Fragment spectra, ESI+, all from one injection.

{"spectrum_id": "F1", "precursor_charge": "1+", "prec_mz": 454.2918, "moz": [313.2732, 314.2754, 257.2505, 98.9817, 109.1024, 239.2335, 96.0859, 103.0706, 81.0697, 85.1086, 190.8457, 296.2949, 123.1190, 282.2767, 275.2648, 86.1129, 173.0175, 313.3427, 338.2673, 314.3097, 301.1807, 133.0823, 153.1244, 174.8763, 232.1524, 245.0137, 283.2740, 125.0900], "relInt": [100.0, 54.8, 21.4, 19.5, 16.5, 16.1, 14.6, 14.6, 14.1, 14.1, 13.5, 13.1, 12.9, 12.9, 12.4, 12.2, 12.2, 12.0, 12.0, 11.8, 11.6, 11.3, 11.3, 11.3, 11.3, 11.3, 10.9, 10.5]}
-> [M+H]+ of LPE 16:0, C21H44NO7P (rule-based lipid annotation). The spectrum gives chain length, not branching or attachment site. It comes off at 396 s.
Assigned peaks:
81.0697 C6H9+
232.1524 C11H22NO4+
282.2767 C18H36NO+ (loss of C3H9O6P)
296.2949 C19H38NO+ (loss of C2H7O6P)
313.2732 C19H37O3+ (loss of C2H8NO4P)
338.2673 C20H36NO3+ (loss of CH9O4P)

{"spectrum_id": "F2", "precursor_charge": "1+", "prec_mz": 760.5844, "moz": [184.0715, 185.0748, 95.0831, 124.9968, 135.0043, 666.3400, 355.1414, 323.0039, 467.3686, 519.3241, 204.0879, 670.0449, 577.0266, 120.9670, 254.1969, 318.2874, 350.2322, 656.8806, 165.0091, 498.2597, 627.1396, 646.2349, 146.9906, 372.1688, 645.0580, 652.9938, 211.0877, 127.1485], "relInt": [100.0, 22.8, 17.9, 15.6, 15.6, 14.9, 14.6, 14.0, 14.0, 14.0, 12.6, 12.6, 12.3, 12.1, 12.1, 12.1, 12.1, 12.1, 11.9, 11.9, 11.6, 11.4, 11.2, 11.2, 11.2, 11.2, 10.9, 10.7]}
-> PC 34:1, C42H82NO8P, [M+H]+; phosphatidylcholine by its class-specific fragments. Sum composition; the individual chains are not resolved. It comes off at 401 s.
Assigned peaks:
120.9670 C2H2O4P+
127.1485 C9H19+
350.2322 C20H32NO4+
467.3686 C28H51O5+

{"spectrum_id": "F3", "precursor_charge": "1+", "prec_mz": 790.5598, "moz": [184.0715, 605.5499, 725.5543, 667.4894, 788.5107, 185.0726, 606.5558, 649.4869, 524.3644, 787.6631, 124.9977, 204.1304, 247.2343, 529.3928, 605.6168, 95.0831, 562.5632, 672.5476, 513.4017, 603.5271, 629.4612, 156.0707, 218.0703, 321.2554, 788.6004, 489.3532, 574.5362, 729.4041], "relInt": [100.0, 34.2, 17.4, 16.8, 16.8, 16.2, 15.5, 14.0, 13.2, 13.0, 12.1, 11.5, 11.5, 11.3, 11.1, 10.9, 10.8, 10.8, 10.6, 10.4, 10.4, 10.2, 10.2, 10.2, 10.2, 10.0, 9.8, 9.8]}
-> phosphatidylserine; PS 36:1; C42H80NO10P; [M+H]+. It comes off at 471 s.
Assigned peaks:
513.4017 C30H58O4P+
605.5499 C39H73O4+ (loss of C3H8NO6P)
605.6168 C41H81O2+ (loss of CNO8P)
667.4894 C35H72O9P+ (loss of C7H9NO)

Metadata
Source given for the study: Homo sapiens
Mass spectrometer: maXis
Preparation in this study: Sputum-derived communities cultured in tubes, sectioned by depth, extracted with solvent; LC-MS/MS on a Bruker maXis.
Material: sputum culture section
Treatment: tobramycin
Title: 3D WinCF Tubes
Accession: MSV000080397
